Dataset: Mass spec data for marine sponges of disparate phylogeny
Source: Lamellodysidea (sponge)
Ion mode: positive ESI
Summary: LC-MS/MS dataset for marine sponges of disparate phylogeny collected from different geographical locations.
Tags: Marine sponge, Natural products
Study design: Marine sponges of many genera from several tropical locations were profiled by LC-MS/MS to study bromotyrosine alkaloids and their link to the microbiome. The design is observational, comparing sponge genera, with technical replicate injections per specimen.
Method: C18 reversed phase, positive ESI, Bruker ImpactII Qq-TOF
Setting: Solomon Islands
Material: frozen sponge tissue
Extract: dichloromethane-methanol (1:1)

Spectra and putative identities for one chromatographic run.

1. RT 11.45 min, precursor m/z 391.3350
391.3355	100	precursor
157.1004	30	C12H13+
81.0701	12	C6H9+
293.2252	9	C22H29+ (C7H14 lost)
197.1318	7	C15H17+
183.1166	7	C14H15+
109.1011	7	C8H13+
155.0845	7	C12H11+
225.1635	6	C17H21+
211.1485	6	C16H19+
158.1034	5
159.1159	5	C12H15+
107.0851	5	C8H11+
Result: Ion formula C29H43+; adduct and structure open. Class: Steroids and steroid derivatives. (p = 0.98)

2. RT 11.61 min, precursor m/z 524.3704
184.0726	100	C5H15NO4P+
524.3710	62	precursor
104.1070	26	C5H14NO+
124.9998	10	C2H6O4P+
86.0966	6	C5H12N+
185.0760	5
166.0626	2
506.3611	2
353.3060	2
341.3057	1
Result: Level 3: LPC 18:0 | C26H54NO7P | [M+H]+. The spectrum gives chain length, not branching or attachment site.

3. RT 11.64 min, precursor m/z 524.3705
184.0726	100	C5H15NO4P+
524.3705	52	precursor
104.1068	29	C5H14NO+
86.0968	10	C5H12N+
124.9996	10	C2H6O4P+
185.0757	5
166.0619	2
105.1101	2
506.3631	1
341.3053	1
Result: lysophosphatidylcholine; LPC 18:0; C26H54NO7P; [M+H]+. Branching and the place of the chain on the backbone are not determined.

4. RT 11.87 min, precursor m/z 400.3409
400.3421	100	precursor
85.0286	76	C4H5O2+
144.1014	6	C7H14NO2+
383.3299	5
341.2702	5
86.0315	4
Result: CAR 16:0, C23H45NO4, [M+H]+; acylcarnitine by its class-specific fragments. The spectrum gives chain length, not branching or attachment site.

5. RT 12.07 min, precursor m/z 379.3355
379.3353	100	precursor
157.1008	48	C12H13+
377.3192	19
159.1162	10	C12H15+
197.1319	10	C15H17+
81.0702	8	C6H9+
183.1161	8	C14H15+
211.1479	7	C16H19+
158.1052	6
155.0857	6	C12H11+
145.1007	5	C11H13+
185.1316	5	C14H17+
171.1163	5	C13H15+
225.1633	4	C17H21+
105.0699	4	C8H9+
142.0780	4
95.0856	4	C7H11+
109.1008	4	C8H13+
Result: Ion C28H43+, likely [M+H-2H2O]+ of C28H46O2; structure open. Class: Steroids and steroid derivatives. (p = 0.73)

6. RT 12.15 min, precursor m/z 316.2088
316.2088	100	precursor
138.0373	25	C7H8NS+
232.1150	24	C14H18NS+ (C6H12 lost)
107.0853	16	C8H11+
124.0209	15	C6H6NS+
95.0858	9	C7H11+
166.0680	9	C9H12NS+
125.0282	8
81.0702	8	C6H9+
93.0700	8	C7H9+
126.0365	7	C6H8NS+
192.0846	6	C11H14NS+
121.1005	6	C9H13+
79.0544	5	C6H7+
Result: Ion formula probably C20H30NS+. (p = 0.51)

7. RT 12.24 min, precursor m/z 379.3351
379.3352	100	precursor
157.1006	47	C12H13+
81.0704	12	C6H9+
159.1162	12	C12H15+
183.1163	9	C14H15+
377.3195	8
197.1309	7
95.0857	7	C7H11+
211.1477	6	C16H19+
155.0845	6	C12H11+
171.1163	5	C13H15+
225.1633	5	C17H21+
143.0847	4	C11H11+
97.1013	4	C7H13+
185.1317	4	C14H17+
158.1034	4
83.0855	4	C6H11+
107.0859	4	C8H11+
129.0694	4	C10H9+
145.1010	4	C11H13+
119.0851	4	C9H11+
142.0776	3
109.1013	3	C8H13+
169.1009	3	C13H13+
131.0852	3	C10H11+
213.1613	3
105.0689	3	C8H9+
199.1467	3
Result: Ion formula C28H43+; adduct and structure open. Class: Steroids and steroid derivatives. (p = 0.92)

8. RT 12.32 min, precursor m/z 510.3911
104.1069	100	C5H14NO+
510.3911	98	precursor
184.0729	50	C5H15NO4P+
124.9995	23	C2H6O4P+
86.0968	16	C5H12N+
166.0621	7	C5H13NO3P+
105.1097	7
98.9844	4	H4O4P+
Result: [M+H]+ of LPC O-18:0, C26H56NO6P; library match, given at the level the spectrum supports. The spectrum gives chain length, not branching or attachment site. (ether lysophosphatidylcholine)
